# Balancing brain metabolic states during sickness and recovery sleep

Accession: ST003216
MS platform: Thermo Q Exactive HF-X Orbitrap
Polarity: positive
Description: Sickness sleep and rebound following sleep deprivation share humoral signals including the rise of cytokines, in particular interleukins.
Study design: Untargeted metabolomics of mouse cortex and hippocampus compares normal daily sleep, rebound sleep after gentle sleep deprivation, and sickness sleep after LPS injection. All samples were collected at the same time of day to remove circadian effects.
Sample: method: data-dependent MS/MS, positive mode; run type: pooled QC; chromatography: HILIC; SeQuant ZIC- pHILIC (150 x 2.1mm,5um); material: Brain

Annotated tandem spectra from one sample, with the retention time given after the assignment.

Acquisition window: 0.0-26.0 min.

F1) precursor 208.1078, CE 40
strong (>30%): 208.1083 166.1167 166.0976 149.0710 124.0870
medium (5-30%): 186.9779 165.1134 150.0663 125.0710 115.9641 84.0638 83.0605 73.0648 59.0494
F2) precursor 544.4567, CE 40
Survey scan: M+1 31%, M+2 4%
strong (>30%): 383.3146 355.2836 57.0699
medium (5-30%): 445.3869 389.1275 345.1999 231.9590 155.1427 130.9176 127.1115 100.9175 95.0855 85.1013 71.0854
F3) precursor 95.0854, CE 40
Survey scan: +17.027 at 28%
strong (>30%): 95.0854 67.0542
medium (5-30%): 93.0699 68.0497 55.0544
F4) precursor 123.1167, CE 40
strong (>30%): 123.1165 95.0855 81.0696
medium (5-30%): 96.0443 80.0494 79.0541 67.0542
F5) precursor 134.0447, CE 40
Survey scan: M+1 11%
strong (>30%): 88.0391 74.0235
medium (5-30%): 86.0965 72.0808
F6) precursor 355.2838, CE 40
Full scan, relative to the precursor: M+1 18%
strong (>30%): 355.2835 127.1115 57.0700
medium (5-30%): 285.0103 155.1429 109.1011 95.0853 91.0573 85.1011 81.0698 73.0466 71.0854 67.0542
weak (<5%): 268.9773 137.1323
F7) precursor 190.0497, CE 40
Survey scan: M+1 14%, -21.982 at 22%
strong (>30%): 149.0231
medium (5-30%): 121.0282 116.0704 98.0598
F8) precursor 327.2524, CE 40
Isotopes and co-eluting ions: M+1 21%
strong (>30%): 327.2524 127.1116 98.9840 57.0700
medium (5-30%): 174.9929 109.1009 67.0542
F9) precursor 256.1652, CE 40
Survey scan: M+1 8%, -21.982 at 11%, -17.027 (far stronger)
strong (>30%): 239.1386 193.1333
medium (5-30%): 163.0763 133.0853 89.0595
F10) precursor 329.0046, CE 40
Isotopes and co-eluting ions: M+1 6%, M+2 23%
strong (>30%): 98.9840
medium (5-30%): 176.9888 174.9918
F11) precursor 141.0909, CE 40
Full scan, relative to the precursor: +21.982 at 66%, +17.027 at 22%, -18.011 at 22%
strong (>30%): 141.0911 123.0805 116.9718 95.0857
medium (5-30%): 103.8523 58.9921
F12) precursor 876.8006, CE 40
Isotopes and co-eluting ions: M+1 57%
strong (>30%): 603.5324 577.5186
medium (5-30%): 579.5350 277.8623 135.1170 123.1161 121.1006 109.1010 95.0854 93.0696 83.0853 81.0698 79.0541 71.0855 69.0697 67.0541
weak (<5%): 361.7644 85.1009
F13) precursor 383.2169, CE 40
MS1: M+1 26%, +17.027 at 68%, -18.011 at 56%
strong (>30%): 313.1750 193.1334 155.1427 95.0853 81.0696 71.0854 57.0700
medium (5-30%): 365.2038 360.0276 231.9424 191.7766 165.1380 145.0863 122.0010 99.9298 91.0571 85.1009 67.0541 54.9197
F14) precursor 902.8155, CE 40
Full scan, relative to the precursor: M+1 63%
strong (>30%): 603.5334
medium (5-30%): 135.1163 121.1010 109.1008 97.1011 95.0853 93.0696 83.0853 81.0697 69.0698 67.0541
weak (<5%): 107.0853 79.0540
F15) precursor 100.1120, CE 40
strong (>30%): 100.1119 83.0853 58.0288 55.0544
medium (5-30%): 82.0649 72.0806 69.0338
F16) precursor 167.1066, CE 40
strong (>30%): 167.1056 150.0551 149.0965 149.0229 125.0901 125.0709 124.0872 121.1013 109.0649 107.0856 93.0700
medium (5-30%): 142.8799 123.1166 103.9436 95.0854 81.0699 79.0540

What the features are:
F1 (208.1078): The ion is C10H14N3O2+. Estimated probability 0.99. RT 22.3 min.
F2 (544.4567): Likely formula C31H58O6 ([M+NH4]+, ion C31H62NO6+). Class: Glycerolipids. RT 20.6 min.
F3 (95.0854): The ion is C7H11+. Possibly formed in the source. RT 20.3 min.
F4 (123.1167): Assigned ions: 95.0855 C7H11+, 81.0696 C6H9+, 67.0542 C5H7+. The ion is C9H15+. Estimated probability 1.00. RT 20.9 min.
F5 (134.0447): Best structure, with high confidence: Aspartic acid, NC(CC(=O)O)C(=O)O (C4H7NO4, [M+H]+). Class: Carboxylic acids and derivatives. RT 20.1 min.
Ranked candidates for C4H7NO4 [M+H]+: 0.96 Aspartic acid, NC(CC(=O)O)C(=O)O | 0.04 not listed
F6 (355.2838): The ion is C21H39O4+. Possibly formed in the source. RT 19.4 min.
F7 (190.0497): Ion formula probably C10H8NO3+. RT 19.6 min.
F8 (327.2524): The ion is C19H35O4+. Possibly formed in the source. Estimated probability 0.98. RT 19.4 min.
F9 (256.1652): Likely formula C12H18N2O3 ([M+NH4]+, ion C12H22N3O3+). Estimated probability 0.87. RT 24.5 min.
F10 (329.0046): Level 4: C6H10N4O8P2 | [M+H]+. RT 20.7 min.
F11 (141.0909): The ion is C8H13O2+. RT 21.0 min.
Ranked candidates for C8H12O2 [M+H]+: 0.06 4,5,5-trimethyl-3-methylideneoxolan-2-one, C=C1C(=O)OC(C)(C)C1C | 0.04 1,3-dimethyl-2-oxocyclopentane-1-carbaldehyde, CC1CCC(C)(C=O)C1=O | 0.90 not listed
F12 (876.8006): Level 3: TG 52:2 | C55H102O6 | [M+NH4]+. Sum composition; the individual chains are not resolved. RT 19.8 min.
F13 (383.2169): Best formula C19H30N2O6 as [M+H]+; not identified further. RT 24.2 min.
F14 (902.8155): Level 3: TG 54:3 | C57H104O6 | [M+NH4]+. RT 19.9 min.
F15 (100.1120): C6H13N, seen as [M+H]+. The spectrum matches Cyclohexylamine, NC1CCCCC1 (MSI level 2). Compound class: Organic nitrogen compounds > Organonitrogen compounds. RT 20.2 min.
F16 (167.1066): Fragment formulas: 149.0965 C10H13O+, 121.1013 C9H13+, 109.0649 C7H9O+, 107.0856 C8H11+, 93.0700 C7H9+, 79.0540 C6H7+. The ion is C10H15O2+. Estimated probability 0.99. RT 23.0 min.
